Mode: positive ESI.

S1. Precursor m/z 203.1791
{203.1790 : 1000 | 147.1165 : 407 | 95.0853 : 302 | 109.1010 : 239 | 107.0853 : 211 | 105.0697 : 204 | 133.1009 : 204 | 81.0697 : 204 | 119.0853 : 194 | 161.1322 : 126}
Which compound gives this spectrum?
The ion is C15H23+. (p = 1.00). Eluted at 10.4 min.
Assigned peaks: 81.0697: C6H9+; 95.0853: C7H11+; 105.0697: C8H9+ loss of C7H14; 107.0853: C8H11+ loss of C7H12; 109.1010: C8H13+ loss of C7H10; 119.0853: C9H11+ loss of C6H12; 133.1009: C10H13+ loss of C5H10; 147.1165: C11H15+ loss of C4H8; 161.1322: C12H17+ loss of C3H6; 203.1790: precursor

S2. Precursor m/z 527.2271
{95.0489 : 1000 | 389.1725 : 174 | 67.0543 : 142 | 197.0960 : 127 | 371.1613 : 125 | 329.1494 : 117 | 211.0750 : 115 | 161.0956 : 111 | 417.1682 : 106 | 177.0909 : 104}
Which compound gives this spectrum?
Ion C29H35O9+, likely [M+H]+ of C29H34O9; structure open. (p = 0.97). Eluted at 10.4 min.
Assigned peaks: 67.0543: C5H7+; 95.0489: C6H7O+; 161.0956: C11H13O+; 177.0909: C11H13O2+; 197.0960: C14H13O+; 211.0750: C14H11O2+; 417.1682: C26H25O5+
Candidates for C29H34O9 [M+H]+, with the chance of each: Khayalenoid E, COC(=O)C(OC(C)=O)C1C(C)(C)C(=O)C2C=C3C4CC(=O)OC(c5ccoc5)C4(C)CCC3C1(C)C2=O, p=7%; Sundarbanxylogranin B, COC(=O)CC1C(C)(C)C(OC(C)=O)C2C(=O)C1(C)C1CCC3(C)C(=CC(=O)OC3c3ccoc3)C13OC23, p=4%; Swietmanin H, COC(=O)CC1C(C)(C)C(OC(C)=O)C2(O)C=C3C4=CC(=O)OC(c5ccoc5)C4(C)CCC3C1(C)C2=O, p=4%; something else, p=85%

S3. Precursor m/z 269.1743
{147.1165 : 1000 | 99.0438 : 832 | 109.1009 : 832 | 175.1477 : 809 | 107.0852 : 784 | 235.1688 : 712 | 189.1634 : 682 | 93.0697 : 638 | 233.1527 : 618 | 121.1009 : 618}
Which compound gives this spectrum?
The ion is C15H25O4+. (p = 1.00). Eluted at 10.4 min.
Assigned peaks: 93.0697: C7H9+; 99.0438: C5H7O2+; 107.0852: C8H11+; 109.1009: C8H13+; 121.1009: C9H13+; 147.1165: C11H15+; 175.1477: C13H19+ loss of C2H6O4; 189.1634: C14H21+ loss of CH4O4; 233.1527: C15H21O2+ loss of 2 H2O

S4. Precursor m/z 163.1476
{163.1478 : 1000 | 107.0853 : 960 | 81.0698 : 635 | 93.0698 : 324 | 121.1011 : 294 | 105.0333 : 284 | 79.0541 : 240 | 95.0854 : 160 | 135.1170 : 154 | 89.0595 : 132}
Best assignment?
The ion is C12H19+. (p = 1.00). Eluted at 10.4 min.
Assigned peaks: 79.0541: C6H7+ loss of C6H12; 81.0698: C6H9+ loss of C6H10; 93.0698: C7H9+ loss of C5H10; 95.0854: C7H11+ loss of C5H8; 107.0853: C8H11+ loss of C4H8; 121.1011: C9H13+ loss of C3H6; 135.1170: C10H15+ loss of C2H4; 163.1478: precursor

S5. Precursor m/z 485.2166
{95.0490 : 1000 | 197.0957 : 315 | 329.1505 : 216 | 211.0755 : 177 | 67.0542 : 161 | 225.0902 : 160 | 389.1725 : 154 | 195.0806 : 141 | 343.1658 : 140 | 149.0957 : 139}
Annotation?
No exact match. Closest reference: 8-Hydroxycarapinic Acid, CC1(C)C(=O)C2CC3(O)C4=CC(=O)OC(c5ccoc5)C4(C)CCC3C(C)(C2=O)C1CC(=O)O ([M+H]+ 471.2013), shifted by +14.0157 (+CH2). So [M+H]+ of C27H32O8. The link is tentative. Eluted at 10.4 min.
Assigned peaks: 67.0542: C5H7+; 95.0490: C6H7O+; 195.0806: C14H11O+; 197.0957: C14H13O+; 211.0755: C14H11O2+; 225.0902: C15H13O2+

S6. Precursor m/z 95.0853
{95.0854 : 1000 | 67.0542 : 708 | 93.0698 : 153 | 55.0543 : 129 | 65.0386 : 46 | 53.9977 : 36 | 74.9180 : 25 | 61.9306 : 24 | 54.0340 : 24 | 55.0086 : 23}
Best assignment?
The ion is C7H11+. (p = 1.00). Eluted at 10.5 min.
Assigned peaks: 55.0543: C4H7+ loss of C3H4; 65.0386: C5H5+ loss of C2H6; 67.0542: C5H7+ loss of C2H4; 95.0854: precursor

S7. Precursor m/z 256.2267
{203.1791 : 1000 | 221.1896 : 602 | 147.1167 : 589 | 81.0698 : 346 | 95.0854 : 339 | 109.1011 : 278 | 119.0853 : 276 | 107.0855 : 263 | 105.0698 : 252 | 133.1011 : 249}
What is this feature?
Ion C15H30NO2+, likely [M+NH4]+ of C15H26O2; structure open. (p = 0.96). Eluted at 10.5 min.
Assigned peaks: 81.0698: C6H9+; 95.0854: C7H11+; 105.0698: C8H9+; 107.0855: C8H11+; 109.1011: C8H13+; 119.0853: C9H11+; 133.1011: C10H13+; 203.1791: C15H23+ loss of 2 H2O + NH3; 221.1896: C15H25O+ loss of H2O + NH3

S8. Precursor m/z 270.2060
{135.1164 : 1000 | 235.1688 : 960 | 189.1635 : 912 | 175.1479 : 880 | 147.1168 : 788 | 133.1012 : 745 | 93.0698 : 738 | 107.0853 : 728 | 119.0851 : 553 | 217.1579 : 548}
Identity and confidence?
Ion C15H28NO3+, likely [M+NH4]+ of C15H24O3; structure open. (p = 0.93). Eluted at 10.5 min.
Assigned peaks: 93.0698: C7H9+; 107.0853: C8H11+; 119.0851: C9H11+; 133.1012: C10H13+; 135.1164: C10H15+; 147.1168: C11H15+; 175.1479: C13H19+ loss of C2H9NO3; 189.1635: C14H21+ loss of CH7NO3; 217.1579: C15H21O+ loss of 2 H2O + NH3; 235.1688: C15H23O2+ loss of H2O + NH3

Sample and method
Listed for the study as a whole: Aspergillaceae sp., Meruliaceae sp.
Mass spectrometer: Q Exactive Plus
Study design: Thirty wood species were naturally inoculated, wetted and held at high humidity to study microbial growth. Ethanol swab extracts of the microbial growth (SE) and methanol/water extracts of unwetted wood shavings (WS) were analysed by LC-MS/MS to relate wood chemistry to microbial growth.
Material: unwetted wood shavings
Extract: 50/50 methanol/water
Project: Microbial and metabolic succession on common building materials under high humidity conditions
Keywords: metabolomics, built environment, wood
